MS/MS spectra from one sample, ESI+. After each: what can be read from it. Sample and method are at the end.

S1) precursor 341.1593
# s (above 30% of base peak)
323.1490 [C17H23O6+ (loss of H2O)]
# m (10-30%)
125.0233 [C6H5O3+] 139.1117 [C9H15O+] 169.0469 185.0444 [C8H9O5+] 195.0628 243.1380 [C16H19O2+ (loss of CH6O5)] 245.1173 [C15H17O3+ (loss of C2H8O4)] 255.0840 263.1277 [C15H19O4+ (loss of C2H6O3)] 281.0999 287.1278 [C17H19O4+ (loss of 3 H2O)] 305.1384 [C17H21O5+ (loss of 2 H2O)]
# w (below 10%)
121.1013 125.0961 [C8H13O+] 133.1012 [C10H13+] 167.0338 [C8H7O4+] 217.0498 241.1224 [C16H17O2+] 259.1327 [C16H19O3+ (loss of CH6O4)] 269.1172 [C17H17O3+ (loss of H8O4)] 277.1438 [C16H21O4+ (loss of CH2O2 + H2O)]
Call: C17H25O7+; most likely C17H24O7 as [M+H]+. No structure assigned. (p = 0.85). Eluted at 4.0 min.

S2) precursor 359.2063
# s (above 30% of base peak)
81.0700 [C6H9+] 95.0855 [C7H11+] 99.0804 [C6H11O+] 123.0803 [C8H11O+] 141.0909 [C8H13O2+]
# m (10-30%)
159.1015 [C8H15O3+]
# w (below 10%)
55.0183 55.0547 57.0340 67.0545 [C5H7+] 79.0543 [C6H7+] 81.0337 83.0494 85.0285 93.0700 99.0442 105.0700 113.0959 298.0831 326.0777 329.0656 344.0892
Call: Ion formula C18H31O7+; adduct and structure open. (p = 0.96). Eluted at 4.4 min.

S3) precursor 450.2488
# s (above 30% of base peak)
140.0342 [C6H6NO3+] 432.2376 [C24H34NO6+ (loss of H2O)] 450.2475 [C24H36NO7+ (precursor)]
# m (10-30%)
112.0393 [C5H6NO2+]
# w (below 10%)
55.0548 67.0546 [C5H7+] 69.0703 79.0544 [C6H7+] 81.0701 [C6H9+] 91.0543 93.0700 [C7H9+] 95.0855 [C7H11+] 105.0700 107.0856 109.1014 119.0856 121.1012 131.0857 133.1012 135.1170 138.0548 166.0500 [C8H8NO3+]
Call: Ion formula C24H36NO7+; adduct and structure open. (p = 0.93). Eluted at 4.7 min.

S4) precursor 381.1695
# s (above 30% of base peak)
105.0335 [C7H5O+]
# m (10-30%)
307.0964 [C19H15O4+ (loss of C4H10O)] 363.1592 [C23H23O4+ (loss of H2O)]
# w (below 10%)
69.0702 [C5H9+] 81.0701 95.0855 [C7H11+] 107.0855 109.1013 139.0391 147.0440 [C9H7O2+] 149.0596 [C9H9O2+] 161.0598 [C10H9O2+] 189.1273 [C13H17O+] 217.1223 [C14H17O2+] 225.0697 285.1123 295.0963 [C18H15O4+ (loss of C5H10O)] 327.1957 335.1641 345.1486 345.2054 381.1711 [C23H25O5+ (precursor)]
Call: Ion formula C23H25O5+; adduct and structure open. (p = 1.00). Eluted at 4.5 min.

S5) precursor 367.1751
# s (above 30% of base peak)
125.0232 [C6H5O3+] 147.1167 [C11H15+] 165.1273 [C11H17O+] 185.0443 [C8H9O5+] 313.1431 [C19H21O4+ (loss of 3 H2O)] 331.1538 [C19H23O5+ (loss of 2 H2O)] 349.1644 [C19H25O6+ (loss of H2O)]
# m (10-30%)
81.0700 [C6H9+] 95.0855 [C7H11+] 107.0854 [C8H11+] 109.0648 [C7H9O+] 123.1167 [C9H15+] 145.1010 [C11H13+] 159.1167 [C12H15+] 167.0338 [C8H7O4+] 177.1272 [C12H17O+] 241.1066 [C12H17O5+] 267.1378 [C18H19O2+] 271.1327 [C17H19O3+ (loss of C2H8O4)] 285.1483 [C18H21O3+ (loss of CH6O4)] 289.1433 [C17H21O4+ (loss of C2H6O3)] 321.1693 [C18H25O5+ (loss of CH2O2)]
Call: Ion formula C19H27O7+; adduct and structure open. (p = 1.00). Eluted at 4.4 min.

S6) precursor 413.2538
# s (above 30% of base peak)
95.0856 [C7H11+] 115.0754 [C6H11O2+] 123.0805 [C8H11O+] 141.0910 [C8H13O2+]
# m (10-30%)
69.0703 [C5H9+] 81.0701 [C6H9+]
# w (below 10%)
55.0548 67.0546 [C5H7+] 73.0652 93.0699 97.0649 [C6H9O+] 99.0805 [C6H11O+] 105.0698 107.0855 113.0959 119.0855 121.1011 133.1015 135.1167 195.0999 241.1048 353.1927
Call: Ion formula C22H37O7+; adduct and structure open. (p = 0.93). Eluted at 4.8 min.

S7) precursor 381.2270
# s (above 30% of base peak)
105.0335 [C7H5O+]
# m (10-30%)
69.0702 [C5H9+] 81.0700 [C6H9+] 95.0855 [C7H11+] 109.1012 [C8H13+] 147.0440 [C9H7O2+] 307.0963 363.1596
# w (below 10%)
93.0699 [C7H9+] 107.0855 [C8H11+] 119.0855 [C9H11+] 121.1010 123.1168 [C9H15+] 133.1012 [C10H13+] 139.0388 [C7H7O3+] 149.0597 [C9H9O2+] 151.1116 [C10H15O+] 189.1636 [C14H21+] 217.1224 [C14H17O2+] 235.1470 327.1953 [C21H27O3+ (loss of 3 H2O)] 345.2062 [C21H29O4+ (loss of 2 H2O)]
Call: Tentative composition C21H33O6+. (p = 0.82). Eluted at 4.4 min.

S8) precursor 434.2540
# s (above 30% of base peak)
124.0393 [C6H6NO2+] 434.2529 [C24H36NO6+ (precursor)]
# m (10-30%)
416.2432 [C24H34NO5+ (loss of H2O)]
# w (below 10%)
55.0547 67.0546 [C5H7+] 69.0702 79.0545 81.0701 [C6H9+] 91.0541 93.0698 [C7H9+] 95.0856 [C7H11+] 105.0701 107.0856 108.0446 109.1012 112.0393 121.1014 133.1009 140.0343 [C6H6NO3+] 150.0549 [C8H8NO2+]
Call: Tentative composition C24H36NO6+. (p = 0.88). Eluted at 4.7 min.

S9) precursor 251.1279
# s (above 30% of base peak)
133.1011 [C10H13+] 145.1011 [C11H13+] 149.0597 [C9H9O2+] 159.1168 [C12H15+ (loss of C2H4O4)] 177.1273 [C12H17O+ (loss of C2H2O3)] 187.1117 [C13H15O+ (loss of CH2O2 + H2O)] 191.1065 [C12H15O2+ (loss of C2H4O2)] 205.1223 [C13H17O2+ (loss of CH2O2)] 223.1328 [C13H19O3+ (loss of CO)] 233.1172 [C14H17O3+ (loss of H2O)] 251.1278 [C14H19O4+ (precursor)]
# m (10-30%)
91.0542 93.0699 [C7H9+] 105.0699 [C8H9+] 121.0648 [C8H9O+] 131.0855 [C10H11+] 163.0754 [C10H11O2+ (loss of C4H8O2)] 163.1117 [C11H15O+ (loss of C3H4O3)] 165.0910 [C10H13O2+ (loss of C4H6O2)] 169.1010 195.0652 [C10H11O4+ (loss of C4H8)] 215.1067 [C14H15O2+ (loss of 2 H2O)]
Call: Level 3: related to the [M+H]+ ion of Terrecyclic Acid, C=C1C(=O)CC2C3CCC(C(=O)O)C12CC3(C)C, with +O -CH2 (+1.9793 Da). Ion C14H19O4+, neutral C14H18O4. The scaffold is a hypothesis. Eluted at 4.5 min.

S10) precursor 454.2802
# s (above 30% of base peak)
124.0394 [C6H6NO2+] 454.2805 [C24H40NO7+ (precursor)]
# w (below 10%)
67.0547 69.0702 81.0701 93.0698 95.0856 107.0856 109.1013 112.0395 121.1011 135.1164 140.0344 164.0708 436.2702 [C24H38NO6+ (loss of H2O)]
Call: Tentative composition C24H40NO7+. (p = 0.75). Eluted at 4.6 min.

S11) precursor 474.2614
# s (above 30% of base peak)
333.2426 [C21H33O3+]
# m (10-30%)
67.0546 [C5H7+] 79.0545 [C6H7+] 81.0701 [C6H9+] 93.0700 [C7H9+] 95.0856 [C7H11+] 105.0700 [C8H9+] 107.0856 [C8H11+] 119.0856 [C9H11+] 121.1012 133.1012 [C10H13+]
# w (below 10%)
57.0340 [C3H5O+] 69.0702 [C5H9+] 91.0543 [C7H7+] 109.1012 [C8H13+] 118.0864 [C5H12NO2+] 131.0854 [C10H11+] 135.1169 [C10H15+] 145.1012 [C11H13+] 147.1170 [C11H15+] 161.1326 [C12H17+] 259.2059 [C18H27O+]
Call: Fragments are those of a lysophosphatidylethanolamine. Mass fits LPE 18:4, C23H40NO7P, as [M+H]+. Eluted at 4.7 min.

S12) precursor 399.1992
# s (above 30% of base peak)
241.1047 [C10H18NaO5+] 399.1990 [C18H32NaO8+ (precursor)]
# m (10-30%)
181.0835 [C8H14NaO3+] 339.1780 [C16H28NaO6+ (loss of C2H4O2)]
# w (below 10%)
81.0702 95.0856 105.0333 111.0054 269.0995 [C11H18NaO6+] 277.1773 327.1216 337.1999
Call: C18H32NaO8+; most likely C18H32O8 as [M+Na]+. No structure assigned. (p = 0.99). Eluted at 4.5 min.

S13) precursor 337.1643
# s (above 30% of base peak)
149.0233 [C8H5O3+] 337.1645 [C18H25O6+ (precursor)]
# m (10-30%)
69.0702 [C5H9+] 81.0701 [C6H9+] 93.0699 [C7H9+] 95.0855 [C7H11+] 107.0855 [C8H11+] 121.1012 125.0233 [C6H5O3+] 125.0961 [C8H13O+] 133.1012 [C10H13+] 139.1116 [C9H15O+] 167.0338 [C8H7O4+] 181.0496 [C9H9O4+] 199.0600 [C9H11O5+] 245.1171 [C15H17O3+ (loss of C3H8O3)] 263.1279 [C15H19O4+ (loss of C3H6O2)] 269.1172 [C17H17O3+ (loss of CH8O3)] 287.1275 [C17H19O4+ (loss of CH6O2)] 305.1381 [C17H21O5+ (loss of CH4O)]
# w (below 10%)
175.1118 [C12H15O+] 243.1377 [C16H19O2+ (loss of C2H6O4)]
Call: Ion formula C18H25O6+; adduct and structure open. (p = 0.99). Eluted at 4.4 min.

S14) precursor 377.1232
# s (above 30% of base peak)
69.0338 [C4H5O+]
# m (10-30%)
161.0597 [C10H9O2+] 245.0807 [C14H13O4+]
# w (below 10%)
81.0700 [C6H9+] 93.0700 95.0856 [C7H11+] 107.0855 [C8H11+] 121.1011 125.0960 133.1015 [C10H13+] 145.1009 149.0964 179.0701 [C10H11O3+] 199.0751 [C13H11O2+] 201.0903 215.1431 219.0653 [C12H11O4+] 227.0699 [C14H11O3+] 231.0648 [C13H11O4+] 273.0759 [C15H13O5+] 291.0856 359.2218
Call: C19H21O8+; most likely C19H20O8 as [M+H]+. No structure assigned. (p = 0.81). Eluted at 4.1 min.

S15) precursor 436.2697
# s (above 30% of base peak)
124.0394 [C6H6NO2+] 436.2695 [C24H38NO6+ (precursor)]
# m (10-30%)
140.0342 [C6H6NO3+]
# w (below 10%)
55.0548 67.0546 [C5H7+] 69.0702 79.0545 81.0701 [C6H9+] 83.0857 91.0545 93.0700 95.0856 [C7H11+] 105.0702 107.0855 108.0445 109.1012 112.0393 [C5H6NO2+] 119.0858 121.1011 126.0549 [C6H8NO2+] 166.0498 418.2589 [C24H36NO5+ (loss of H2O)]
Call: Tentative composition C24H38NO6+. This ion alone may not settle the call. (p = 0.70). Eluted at 4.6 min.

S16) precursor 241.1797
# s (above 30% of base peak)
57.0704 [C4H9+] 67.0546 [C5H7+] 71.0858 [C5H11+] 81.0700 [C6H9+] 95.0855 [C7H11+] 107.0855 [C8H11+] 121.1012 123.1167 [C9H15+] 141.1273 [C9H17O+] 163.1481 181.1585 241.1788 [C14H25O3+ (precursor)]
# m (10-30%)
55.0548 [C4H7+] 69.0702 [C5H9+] 79.0544 [C6H7+] 83.0856 [C6H11+] 93.0699 [C7H9+] 97.1012 [C7H13+] 109.1012 [C8H13+] 177.1637 [C13H21+ (loss of CH2O2 + H2O)] 187.1479 [C14H19+ (loss of 3 H2O)] 223.1692 [C14H23O2+ (loss of H2O)]
Call: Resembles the [M+H-H2O]+ spectrum of 8-hydroxy-8-(3-octyloxiran-2-yl)octanoic acid (CCCCCCCCC1OC1C(O)CCCCCCC(=O)O, m/z 297.2424); the precursor differs by -C4H8. Ion formula C14H25O3+. The link is tentative. Eluted at 4.2 min.

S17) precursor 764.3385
# s (above 30% of base peak)
175.0390 [C10H7O3+] 207.0652 [C11H11O4+] 264.1230 [C14H18NO4+]
# m (10-30%)
147.0440 [C9H7O2+] 335.1964 [C18H27N2O4+] 352.2231 [C18H30N3O4+] 558.2806 [C29H40N3O8+]
# w (below 10%)
72.0811 [C4H10N+] 91.0542 112.1120 119.0492 [C8H7O+] 129.1385 146.1652 155.1179 172.1441 263.1392 277.1551 278.1387 [C15H20NO4+] 281.1495 334.2127 378.2018 540.2698 [C29H38N3O7+]
Call: C40H50N3O12+; most likely C40H49N3O12 as [M+H]+. No structure assigned. Class: Cinnamic acids and derivatives. (p = 0.95). Eluted at 4.1 min.
Structure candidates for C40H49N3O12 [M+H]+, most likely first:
COc1cc(C=CC(=O)NCCCCN(CCCNC(=O)C=Cc2cc(OC)c(O)c(OC)c2)C(=O)C=Cc2cc(OC)c(O)c(OC)c2)cc(OC)c1O (in silico) 0.19
none of these 0.81

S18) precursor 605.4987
# s (above 30% of base peak)
67.0546 [C5H7+] 81.0701 [C6H9+] 93.0700 [C7H9+] 95.0856 [C7H11+] 109.1013 [C8H13+] 121.1012 123.1169 [C9H15+] 135.1168 [C10H15+]
# m (10-30%)
69.0702 [C5H9+] 79.0545 [C6H7+] 83.0857 [C6H11+] 97.1013 [C7H13+] 107.0856 [C8H11+] 119.0855 [C9H11+] 133.1012 [C10H13+] 137.1325 [C10H17+] 147.1169 [C11H15+] 149.1326 [C11H17+] 161.1325 [C12H17+] 175.1481 [C13H19+] 497.4355 515.4456 [C34H59O3+ (loss of H10O5)]
Call: C34H69O8+; most likely C34H68O8 as [M+H]+. No structure assigned. (p = 0.93). Eluted at 4.7 min.

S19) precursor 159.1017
# s (above 30% of base peak)
81.0701 [C6H9+ (loss of C2H6O3)] 95.0856 [C7H11+ (loss of CH2O2 + H2O)] 99.0805 [C6H11O+ (loss of C2H4O2)] 131.0856
# m (10-30%)
105.0699 [C8H9+ (loss of 3 H2O)] 117.0699 123.0804 [C8H11O+ (loss of 2 H2O)] 144.0934
# w (below 10%)
55.0548 [C4H7+] 57.0340 67.0546 [C5H7+ (loss of C3H8O3)] 79.0545 [C6H7+ (loss of C2H8O3)] 91.0542 [C7H7+ (loss of CH8O3)] 93.0700 95.0492 99.0442 115.0542 119.0857 129.0698 130.0778 141.0910 157.1013
Call: Ion formula C8H15O3+; adduct and structure open. (p = 1.00). Eluted at 4.6 min.

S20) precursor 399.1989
# s (above 30% of base peak)
399.1989 [C18H32NaO8+ (precursor)]
# m (10-30%)
241.1046 [C10H18NaO5+] 339.1776 [C16H28NaO6+ (loss of C2H4O2)]
# w (below 10%)
67.0546 [C5H7+] 69.0702 [C5H9+] 81.0337 [C5H5O+] 81.0700 [C6H9+] 83.0857 [C6H11+] 93.0700 [C7H9+] 95.0855 [C7H11+] 99.0439 [C5H7O2+] 105.0335 [C7H5O+] 107.0854 [C8H11+] 109.1013 [C8H13+] 113.0599 [C6H9O2+] 121.1012 125.0962 [C8H13O+] 127.0389 [C6H7O3+] 133.1012 [C10H13+] 135.1164 [C10H15+] 149.1324 [C11H17+] 181.0836 [C8H14NaO3+]
Call: C18H32NaO8+; most likely C18H32O8 as [M+Na]+. No structure assigned. (p = 0.98). Eluted at 4.2 min.

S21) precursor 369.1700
# s (above 30% of base peak)
105.0336 [C7H5O+]
# m (10-30%)
351.1591 [C22H23O4+ (loss of H2O)] 369.1693 [C22H25O5+ (precursor)]
# w (below 10%)
69.0703 [C5H9+] 71.0495 81.0701 93.0700 95.0492 95.0856 [C7H11+] 107.0855 [C8H11+] 121.1013 135.0805 147.0441 [C9H7O2+] 151.0756 159.1171 177.1274 203.0700 [C12H11O3+] 279.1016 281.1172 [C18H17O3+ (loss of C4H8O2)] 305.1536 [C21H21O2+ (loss of CH2O2 + H2O)] 323.1641 [C21H23O3+ (loss of CH2O2)] 333.1485 [C22H21O3+ (loss of 2 H2O)]
Call: Ion formula C22H25O5+; adduct and structure open. (p = 0.99). Eluted at 4.6 min.

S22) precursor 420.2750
# s (above 30% of base peak)
124.0394 [C6H6NO2+] 420.2755 [C24H38NO5+ (precursor)]
# m (10-30%)
402.2648 [C24H36NO4+ (loss of H2O)]
# w (below 10%)
55.0548 67.0547 [C5H7+] 69.0701 79.0544 81.0701 [C6H9+] 83.0856 93.0701 95.0855 [C7H11+] 107.0857 109.1011 112.0395 119.0856 121.1014 126.0549 133.1010 135.1169 140.0342 [C6H6NO3+] 150.0550 [C8H8NO2+] 356.1208
Call: Formula C24H37NO5 ([M+H]+), rings plus double bonds: 7. No structure assigned. Eluted at 4.8 min.

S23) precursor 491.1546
# s (above 30% of base peak)
329.1019 [C18H17O6+]
# m (10-30%)
314.0784 [C17H14O6+•]
# w (below 10%)
69.0701 79.0543 81.0701 [C6H9+] 85.0287 93.0698 95.0857 [C7H11+] 97.0648 104.1068 107.0854 109.0647 109.1011 121.1009 123.0803 [C8H11O+] 123.1169 133.1008 145.1009 147.1168 191.1042 335.1833 355.1739
Call: Ion formula C24H27O11+; adduct and structure open. Class: Flavonoids. (p = 1.00). Eluted at 4.3 min.

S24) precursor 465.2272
# s (above 30% of base peak)
105.0336 [C7H5O+] 379.1541 [C23H23O5+ (loss of C5H10O)]
# m (10-30%)
69.0703 [C5H9+] 287.1279 [C17H19O4+] 309.1123 [C19H17O4+] 361.1439 [C23H21O4+] 397.1649 [C23H25O6+ (loss of C5H8)] 409.1651 [C24H25O6+ (loss of C4H8)]
# w (below 10%)
215.0703 [C13H11O3+] 215.1061 [C14H15O2+] 217.0863 [C13H13O3+] 223.0965 [C12H15O4+] 231.0651 [C13H11O4+] 233.1169 [C14H17O3+] 255.0653 [C15H11O4+] 259.1331 [C16H19O3+] 269.1178 [C17H17O3+] 307.0968 [C19H15O4+] 327.1225 [C19H19O5+] 343.1904 [C21H27O4+] 363.1584 [C23H23O4+] 381.1699 [C23H25O5+ (loss of C5H8O)]
Call: Ion formula C28H33O6+; adduct and structure open. (p = 1.00). Eluted at 4.7 min.

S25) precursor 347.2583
# s (above 30% of base peak)
95.0856 [C7H11+] 107.0856 [C8H11+] 109.1013 [C8H13+] 111.0805 121.1012 135.1168 [C10H15+] 139.0754 203.1795 [C15H23+] 329.2476 [C22H33O2+ (loss of H2O)]
# m (10-30%)
81.0701 [C6H9+] 85.0650 [C5H9O+] 93.0700 [C7H9+] 101.0597 119.0856 [C9H11+] 133.1011 [C10H13+] 147.1169 [C11H15+] 159.1169 [C12H15+] 161.1325 [C12H17+] 187.1482 [C14H19+] 191.1793 201.1637 [C15H21+] 347.2630
Call: Level 3: related to the [M+H-H2O]+ ion of Deoxycholic acid, CC(CCC(=O)O)C1CCC2C3CCC4CC(O)CCC4(C)C3CC(O)C12C, with -C2H4 (-28.0313 Da). Ion formula C22H35O3+. The scaffold is a hypothesis. Eluted at 4.7 min.

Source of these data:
Source given for the study: environmental samples
Instrument: Q Exactive
Study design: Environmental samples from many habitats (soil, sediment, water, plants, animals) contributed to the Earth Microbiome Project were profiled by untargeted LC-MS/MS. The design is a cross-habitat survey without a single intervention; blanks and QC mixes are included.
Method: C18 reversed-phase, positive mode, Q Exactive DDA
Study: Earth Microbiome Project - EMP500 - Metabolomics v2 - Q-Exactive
